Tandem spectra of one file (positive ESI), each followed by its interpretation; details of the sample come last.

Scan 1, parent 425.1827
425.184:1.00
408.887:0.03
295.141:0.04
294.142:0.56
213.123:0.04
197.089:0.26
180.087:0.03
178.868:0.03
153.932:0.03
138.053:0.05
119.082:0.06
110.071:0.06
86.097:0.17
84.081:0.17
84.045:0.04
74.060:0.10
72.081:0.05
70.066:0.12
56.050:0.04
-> Ion C17H30N4NaO5S+, likely [M+Na]+ of C17H30N4O5S; structure open. Another ion of the same compound would help confirm this. Retention time: 134 s.
Peak formulas, by exact mass: m/z 56.050 C3H6N+; m/z 70.066 C4H8N+; m/z 72.081 C4H10N+; m/z 74.060 C3H8NO+; m/z 84.045 C4H6NO+; m/z 84.081 C5H10N+; m/z 86.097 C5H12N+; m/z 110.071 C5H8N3+; m/z 119.082 C4H11N2O2+; m/z 138.053 C5H9NNaO2+; m/z 180.087 C6H14NO5+; m/z 197.089 C4H13N4O5+; m/z 213.123 C10H17N2O3+; m/z 294.142 C12H21N3NaO4+; m/z 425.184 C17H30N4NaO5S+ precursor

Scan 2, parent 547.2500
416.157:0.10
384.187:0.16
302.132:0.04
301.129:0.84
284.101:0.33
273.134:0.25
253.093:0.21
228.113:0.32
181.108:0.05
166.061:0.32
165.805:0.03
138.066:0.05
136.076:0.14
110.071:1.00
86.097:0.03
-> Ion C25H35N6O8+, likely [M+H]+ of C25H34N6O8; structure open. Retention time: 111 s.
Candidates for C25H34N6O8 [M+H]+, with the chance of each: 0.08 CC(C)CC(NC(=O)C(CC(=O)O)NC(=O)C(Cc1cnc[nH]1)NC(=O)C(N)Cc1ccc(O)cc1)C(=O)O (in silico); 0.06 CCC(C)C(NC(=O)C(CC(=O)O)NC(=O)C(Cc1cnc[nH]1)NC(=O)C(N)Cc1ccc(O)cc1)C(=O)O (in silico); 0.86 none of these
Peak formulas, by exact mass: m/z 110.071 C5H8N3+; m/z 136.076 C8H10NO+; m/z 138.066 C6H8N3O+; m/z 166.061 C7H8N3O2+; m/z 228.113 C13H14N3O+; m/z 384.187 C16H26N5O6+; m/z 416.157 C19H22N5O6+

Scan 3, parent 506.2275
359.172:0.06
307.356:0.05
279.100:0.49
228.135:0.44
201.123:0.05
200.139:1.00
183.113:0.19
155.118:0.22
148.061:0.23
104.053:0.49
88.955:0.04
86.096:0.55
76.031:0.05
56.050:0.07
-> Ion C20H36N5O8S+, likely [M+H]+ of C20H35N5O8S; structure open. Class: Polypeptides. Retention time: 119 s.
Candidates for C20H35N5O8S [M+H]+, with the chance of each: 0.11 CCC(C)C(NC(=O)C(N)CC(N)=O)C(=O)NC(CCSC)C(=O)NC(CCC(=O)O)C(=O)O (in silico); 0.05 CSCCC(NC(=O)C(CC(C)C)NC(=O)C(N)CC(N)=O)C(=O)NC(CCC(=O)O)C(=O)O (in silico); 0.84 none of these
Peak formulas, by exact mass: m/z 56.050 C3H6N+; m/z 86.096 C5H12N+; m/z 104.053 C4H10NS+; m/z 148.061 C5H10NO4+; m/z 155.118 C8H15N2O+; m/z 183.113 C9H15N2O2+; m/z 200.139 C9H18N3O2+; m/z 201.123 C9H17N2O3+; m/z 228.135 C10H18N3O3+

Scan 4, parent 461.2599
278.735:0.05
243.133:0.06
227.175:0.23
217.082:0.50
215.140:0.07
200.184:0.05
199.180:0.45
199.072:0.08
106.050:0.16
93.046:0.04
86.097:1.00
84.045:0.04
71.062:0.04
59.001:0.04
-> Ion C20H37N4O8+, likely [M+H]+ of C20H36N4O8; structure open. Retention time: 70 s.
Peak formulas, by exact mass: m/z 84.045 C4H6NO+; m/z 86.097 C5H12N+; m/z 106.050 C3H8NO3+; m/z 199.072 C8H11N2O4+; m/z 199.180 C11H23N2O+; m/z 215.140 C10H19N2O3+; m/z 217.082 C8H13N2O5+; m/z 227.175 C12H23N2O2+

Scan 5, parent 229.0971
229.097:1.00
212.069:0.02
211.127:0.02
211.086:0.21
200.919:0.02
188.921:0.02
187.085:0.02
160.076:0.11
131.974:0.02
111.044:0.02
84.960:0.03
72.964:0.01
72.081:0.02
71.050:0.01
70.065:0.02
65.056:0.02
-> Composition C13H13N2O2+; not identified further. Retention time: 117 s.
Candidates for C13H12N2O2 [M+H]+, with the chance of each: 0.10 CC(=O)C1=NCCc2c1[nH]c1cc(O)ccc21 (in silico); 0.90 none of these
Peak formulas, by exact mass: m/z 70.065 C4H8N+; m/z 71.050 C4H7O+; m/z 111.044 C6H7O2+; m/z 160.076 C10H10NO+; m/z 211.086 C13H11N2O+; m/z 229.097 C13H13N2O2+ precursor

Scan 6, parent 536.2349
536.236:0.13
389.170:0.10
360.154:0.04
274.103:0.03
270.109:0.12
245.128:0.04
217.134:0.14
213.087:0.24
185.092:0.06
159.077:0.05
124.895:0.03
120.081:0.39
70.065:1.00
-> Ion C24H34N5O9+, likely [M+H]+ of C24H33N5O9; structure open. Retention time: 131 s.
Candidates for C24H33N5O9 [M+H]+, with the chance of each: 0.17 CC(O)C(NC(=O)CNC(=O)C(CC(=O)O)NC(=O)C1CCCN1C(=O)C(N)Cc1ccccc1)C(=O)O (in silico); 0.83 none of these
Peak formulas, by exact mass: m/z 70.065 C4H8N+; m/z 120.081 C8H10N+; m/z 159.077 C6H11N2O3+; m/z 185.092 C8H13N2O3+; m/z 213.087 C9H13N2O4+; m/z 217.134 C13H17N2O+; m/z 245.128 C14H17N2O2+; m/z 270.109 C11H16N3O5+; m/z 389.170 C20H25N2O6+; m/z 536.236 C24H34N5O9+ precursor

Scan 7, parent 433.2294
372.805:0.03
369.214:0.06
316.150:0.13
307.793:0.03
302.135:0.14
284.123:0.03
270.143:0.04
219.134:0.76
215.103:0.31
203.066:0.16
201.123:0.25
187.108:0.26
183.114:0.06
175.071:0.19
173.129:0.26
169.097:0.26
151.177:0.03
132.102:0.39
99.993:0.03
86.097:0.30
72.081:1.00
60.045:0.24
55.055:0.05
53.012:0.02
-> Ion C18H33N4O8+, likely [M+H]+ of C18H32N4O8; structure open. Retention time: 108 s.
Candidates for C18H32N4O8 [M+H]+, with the chance of each: 0.08 CC(C)CC(NC(=O)C(CO)NC(=O)C(CC(=O)O)NC(=O)C(N)C(C)C)C(=O)O (in silico); 0.04 CCC(C)C(NC(=O)C(CO)NC(=O)C(CC(=O)O)NC(=O)C(N)C(C)C)C(=O)O (in silico); 0.88 none of these
Peak formulas, by exact mass: m/z 55.055 C4H7+; m/z 60.045 C2H6NO+; m/z 72.081 C4H10N+; m/z 86.097 C5H12N+; m/z 132.102 C6H14NO2+; m/z 169.097 C8H13N2O2+; m/z 173.129 C8H17N2O2+; m/z 175.071 C6H11N2O4+; m/z 183.114 C9H15N2O2+; m/z 187.108 C8H15N2O3+; m/z 201.123 C9H17N2O3+; m/z 203.066 C7H11N2O5+; m/z 215.103 C9H15N2O4+; m/z 219.134 C9H19N2O4+; m/z 302.135 C12H20N3O6+; m/z 316.150 C13H22N3O6+; m/z 369.214 C17H29N4O5+

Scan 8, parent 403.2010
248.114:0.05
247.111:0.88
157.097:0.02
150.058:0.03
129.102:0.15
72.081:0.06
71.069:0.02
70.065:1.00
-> Ion C17H31N4O5S+, likely [M+H]+ of C17H30N4O5S; structure open. Retention time: 133 s.
Candidates for C17H30N4O5S [M+H]+, with the chance of each: 0.22 CSCCC(NC(=O)C1CCCN1C(=O)C(NC(=O)CN)C(C)C)C(=O)O (in silico); 0.78 none of these
Peak formulas, by exact mass: m/z 70.065 C4H8N+; m/z 72.081 C4H10N+; m/z 129.102 C6H13N2O+; m/z 247.111 C10H19N2O3S+

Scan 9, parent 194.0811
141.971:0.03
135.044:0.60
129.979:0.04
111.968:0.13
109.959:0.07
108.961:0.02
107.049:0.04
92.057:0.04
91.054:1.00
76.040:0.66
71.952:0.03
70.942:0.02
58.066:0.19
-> C10H11NO3, seen as [M+H]+; assigned to Phenylacetylglycine, O=C(O)CNC(=O)Cc1ccccc1. Retention time: 127 s.
Candidates for C10H11NO3 [M+H]+, with the chance of each: 0.91 Phenylacetylglycine, O=C(O)CNC(=O)Cc1ccccc1; 0.09 none of these
Peak formulas, by exact mass: m/z 58.066 C3H8N+; m/z 76.040 C2H6NO2+; m/z 91.054 C7H7+ benzyl/tropylium; m/z 107.049 C7H7O+; m/z 135.044 C8H7O2+

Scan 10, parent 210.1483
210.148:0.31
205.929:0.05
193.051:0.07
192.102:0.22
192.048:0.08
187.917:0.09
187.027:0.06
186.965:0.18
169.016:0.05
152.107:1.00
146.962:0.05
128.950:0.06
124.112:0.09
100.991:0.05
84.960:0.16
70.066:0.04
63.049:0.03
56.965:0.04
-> Composition C12H20NO2+; not identified further. Retention time: 49 s.
Peak formulas, by exact mass: m/z 70.066 C4H8N+; m/z 124.112 C8H14N+; m/z 152.107 C9H14NO+; m/z 210.148 C12H20NO2+ precursor

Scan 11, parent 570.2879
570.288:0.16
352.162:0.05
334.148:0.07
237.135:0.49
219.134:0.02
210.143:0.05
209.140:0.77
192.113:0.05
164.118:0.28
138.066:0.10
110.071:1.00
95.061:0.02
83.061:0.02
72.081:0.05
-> Ion C24H40N7O9+, likely [M+H]+ of C24H39N7O9; structure open. Retention time: 59 s.
Peak formulas, by exact mass: m/z 72.081 C4H10N+; m/z 110.071 C5H8N3+; m/z 138.066 C6H8N3O+; m/z 164.118 C9H14N3+; m/z 192.113 C10H14N3O+; m/z 209.140 C10H17N4O+; m/z 237.135 C11H17N4O2+; m/z 352.162 C15H22N5O5+; m/z 570.288 C24H40N7O9+ precursor

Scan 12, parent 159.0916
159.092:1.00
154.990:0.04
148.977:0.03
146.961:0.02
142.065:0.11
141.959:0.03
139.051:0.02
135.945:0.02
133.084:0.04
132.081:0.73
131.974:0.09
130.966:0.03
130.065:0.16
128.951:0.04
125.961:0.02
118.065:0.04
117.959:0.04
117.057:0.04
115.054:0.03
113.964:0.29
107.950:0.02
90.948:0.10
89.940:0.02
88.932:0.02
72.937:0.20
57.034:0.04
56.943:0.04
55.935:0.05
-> Composition C10H11N2+; not identified further. Retention time: 51 s.
Peak formulas, by exact mass: m/z 115.054 C9H7+; m/z 118.065 C8H8N+; m/z 130.065 C9H8N+; m/z 132.081 C9H10N+; m/z 142.065 C10H8N+; m/z 159.092 C10H11N2+ precursor

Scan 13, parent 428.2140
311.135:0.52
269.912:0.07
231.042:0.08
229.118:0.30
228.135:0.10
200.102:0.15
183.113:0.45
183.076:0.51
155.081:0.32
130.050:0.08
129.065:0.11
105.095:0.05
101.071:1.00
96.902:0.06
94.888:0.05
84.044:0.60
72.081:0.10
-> Ion C18H30N5O7+, likely [M+H]+ of C18H29N5O7; structure open. Retention time: 75 s.
Candidates for C18H29N5O7 [M+H]+, with the chance of each: 0.15 CC(NC(=O)C1CCC(=O)N1)C(=O)NC(CCC(N)=O)C(=O)NC(C(=O)O)C(C)C (in silico); 0.85 none of these
Peak formulas, by exact mass: m/z 72.081 C4H10N+; m/z 84.044 C4H6NO+; m/z 101.071 C4H9N2O+; m/z 129.065 C5H9N2O2+; m/z 130.050 C5H8NO3+; m/z 155.081 C7H11N2O2+; m/z 183.076 C8H11N2O3+; m/z 183.113 C9H15N2O2+; m/z 200.102 C8H14N3O3+; m/z 228.135 C10H18N3O3+; m/z 229.118 C10H17N2O4+; m/z 311.135 C13H19N4O5+

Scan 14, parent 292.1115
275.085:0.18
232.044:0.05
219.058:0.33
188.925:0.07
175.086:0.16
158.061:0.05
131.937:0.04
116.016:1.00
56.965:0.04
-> Formula C14H17N3O2S ([M+H]+), rings plus double bonds: 8. No structure assigned. Retention time: 61 s.
Peak formulas, by exact mass: m/z 116.016 C4H6NOS+; m/z 158.061 C10H8NO+; m/z 175.086 C10H11N2O+; m/z 219.058 C11H11N2OS+; m/z 275.085 C14H15N2O2S+

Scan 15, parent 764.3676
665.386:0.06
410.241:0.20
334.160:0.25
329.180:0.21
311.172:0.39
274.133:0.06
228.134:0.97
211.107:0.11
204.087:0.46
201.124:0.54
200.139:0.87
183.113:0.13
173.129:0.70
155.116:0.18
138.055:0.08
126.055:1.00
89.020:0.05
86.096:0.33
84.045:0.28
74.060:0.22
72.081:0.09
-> Ion C31H54N7O15+, likely [M+H]+ of C31H53N7O15; structure open. Retention time: 128 s.
Peak formulas, by exact mass: m/z 72.081 C4H10N+; m/z 74.060 C3H8NO+; m/z 84.045 C4H6NO+; m/z 86.096 C5H12N+; m/z 126.055 C6H8NO2+; m/z 138.055 C7H8NO2+; m/z 173.129 C8H17N2O2+; m/z 183.113 C9H15N2O2+; m/z 200.139 C9H18N3O2+; m/z 201.124 C9H17N2O3+; m/z 204.087 C8H14NO5+; m/z 211.107 C10H15N2O3+; m/z 228.134 C10H18N3O3+; m/z 274.133 C18H16N3+; m/z 311.172 C14H23N4O4+

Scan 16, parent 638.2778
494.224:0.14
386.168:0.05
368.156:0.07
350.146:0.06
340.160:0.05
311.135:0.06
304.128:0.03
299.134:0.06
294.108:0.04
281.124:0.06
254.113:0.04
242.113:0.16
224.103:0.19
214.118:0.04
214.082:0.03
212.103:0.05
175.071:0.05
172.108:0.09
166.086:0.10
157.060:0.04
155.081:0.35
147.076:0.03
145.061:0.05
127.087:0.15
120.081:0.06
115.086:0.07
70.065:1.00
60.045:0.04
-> Ion C27H40N7O11+, likely [M+H]+ of C27H39N7O11; structure open. Retention time: 134 s.
Peak formulas, by exact mass: m/z 70.065 C4H8N+; m/z 115.086 C5H11N2O+; m/z 120.081 C8H10N+; m/z 127.087 C6H11N2O+; m/z 145.061 C5H9N2O3+; m/z 155.081 C7H11N2O2+; m/z 166.086 C9H12NO2+; m/z 172.108 C7H14N3O2+; m/z 175.071 C6H11N2O4+; m/z 212.103 C9H14N3O3+; m/z 224.103 C10H14N3O3+; m/z 242.113 C10H16N3O4+; m/z 254.113 C11H16N3O4+; m/z 281.124 C12H17N4O4+; m/z 294.108 C13H16N3O5+; m/z 494.224 C22H32N5O8+

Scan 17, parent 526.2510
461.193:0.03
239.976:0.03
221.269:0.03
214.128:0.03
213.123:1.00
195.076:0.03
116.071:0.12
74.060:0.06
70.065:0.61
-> Composition C23H36N5O9+; not identified further. Retention time: 76 s.
Peak formulas, by exact mass: m/z 70.065 C4H8N+; m/z 74.060 C3H8NO+; m/z 116.071 C5H10NO2+; m/z 213.123 C10H17N2O3+

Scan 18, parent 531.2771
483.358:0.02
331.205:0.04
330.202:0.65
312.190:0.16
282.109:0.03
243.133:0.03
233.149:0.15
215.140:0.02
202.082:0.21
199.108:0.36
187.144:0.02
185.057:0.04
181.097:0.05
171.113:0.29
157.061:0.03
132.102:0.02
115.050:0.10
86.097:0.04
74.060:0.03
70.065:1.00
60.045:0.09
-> Ion C22H39N6O9+, likely [M+H]+ of C22H38N6O9; structure open. Retention time: 128 s.
Peak formulas, by exact mass: m/z 60.045 C2H6NO+; m/z 70.065 C4H8N+; m/z 115.050 C4H7N2O2+; m/z 171.113 C8H15N2O2+; m/z 181.097 C9H13N2O2+; m/z 199.108 C9H15N2O3+; m/z 202.082 C7H12N3O4+; m/z 233.149 C10H21N2O4+; m/z 330.202 C15H28N3O5+

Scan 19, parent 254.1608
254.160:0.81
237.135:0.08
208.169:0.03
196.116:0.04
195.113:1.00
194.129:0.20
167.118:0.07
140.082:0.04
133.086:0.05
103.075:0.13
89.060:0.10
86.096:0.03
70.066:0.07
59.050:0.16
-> Composition C11H20N5O2+; not identified further. Retention time: 130 s.
Peak formulas, by exact mass: m/z 59.050 C3H7O+; m/z 70.066 C4H8N+; m/z 103.075 C5H11O2+; m/z 167.118 C9H15N2O+; m/z 194.129 C10H16N3O+; m/z 195.113 C10H15N2O2+; m/z 237.135 C11H17N4O2+; m/z 254.160 C11H20N5O2+ precursor

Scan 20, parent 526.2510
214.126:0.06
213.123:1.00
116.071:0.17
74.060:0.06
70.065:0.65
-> Composition C23H36N5O9+; not identified further. Retention time: 107 s.
Peak formulas, by exact mass: m/z 70.065 C4H8N+; m/z 74.060 C3H8NO+; m/z 116.071 C5H10NO2+; m/z 213.123 C10H17N2O3+

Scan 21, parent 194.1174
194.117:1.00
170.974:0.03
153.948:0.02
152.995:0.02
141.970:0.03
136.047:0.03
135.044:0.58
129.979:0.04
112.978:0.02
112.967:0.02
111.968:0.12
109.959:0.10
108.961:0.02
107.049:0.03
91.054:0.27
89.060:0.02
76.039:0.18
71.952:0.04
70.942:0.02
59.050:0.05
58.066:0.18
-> Composition C11H16NO2+; not identified further. Retention time: 130 s.
Peak formulas, by exact mass: m/z 58.066 C3H8N+; m/z 59.050 C3H7O+; m/z 76.039 C2H6NO2+; m/z 91.054 C7H7+; m/z 107.049 C7H7O+; m/z 135.044 C8H7O2+; m/z 194.117 C11H16NO2+ precursor

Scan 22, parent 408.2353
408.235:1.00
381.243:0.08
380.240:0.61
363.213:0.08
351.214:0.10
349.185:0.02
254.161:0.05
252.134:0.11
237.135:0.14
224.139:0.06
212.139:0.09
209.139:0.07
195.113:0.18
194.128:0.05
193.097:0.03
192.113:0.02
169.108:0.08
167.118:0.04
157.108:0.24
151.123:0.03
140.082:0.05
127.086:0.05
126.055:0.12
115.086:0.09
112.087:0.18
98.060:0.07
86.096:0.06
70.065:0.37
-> Ion C18H30N7O4+, likely [M+H]+ of C18H29N7O4; structure open. Class: Carboxylic acids and derivatives. Retention time: 130 s.
Candidates for C18H29N7O4 [M+H]+, with the chance of each: 0.14 N=C(N)NCCCC1NC(=O)C2CCCN2C(=O)C2CCCN2C(=O)CNC1=O (in silico); 0.05 N=C(N)NCCCC1NC(=O)CNC(=O)C2CCCN2C(=O)C2CCCN2C1=O (in silico); 0.81 none of these
Peak formulas, by exact mass: m/z 70.065 C4H8N+; m/z 86.096 C5H12N+; m/z 98.060 C5H8NO+; m/z 112.087 C5H10N3+; m/z 115.086 C5H11N2O+; m/z 126.055 C6H8NO2+; m/z 127.086 C6H11N2O+; m/z 140.082 C6H10N3O+; m/z 151.123 C9H15N2+; m/z 157.108 C6H13N4O+; m/z 167.118 C9H15N2O+; m/z 169.108 C7H13N4O+; m/z 193.097 C10H13N2O2+; m/z 194.128 C10H16N3O+; m/z 195.113 C10H15N2O2+; m/z 209.139 C10H17N4O+; m/z 212.139 C10H18N3O2+; m/z 224.139 C11H18N3O2+; m/z 237.135 C11H17N4O2+; m/z 252.134 C12H18N3O3+; m/z 254.161 C11H20N5O2+; m/z 351.214 C16H27N6O3+; m/z 363.213 C17H27N6O3+; m/z 380.240 C17H30N7O3+; m/z 408.235 C18H30N7O4+ precursor

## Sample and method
Species: Mus musculus
Acquired on: Q Exactive
Preparation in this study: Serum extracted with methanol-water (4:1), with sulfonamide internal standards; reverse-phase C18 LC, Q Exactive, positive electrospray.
Sample: treatment: control (no sleep deprivation); extract: methanol-water (4:1); strain: C57BL/6N; material: serum; health: healthy; method: C18 reverse phase, positive mode, Q Exactive
Study: ONR Primary - plasma
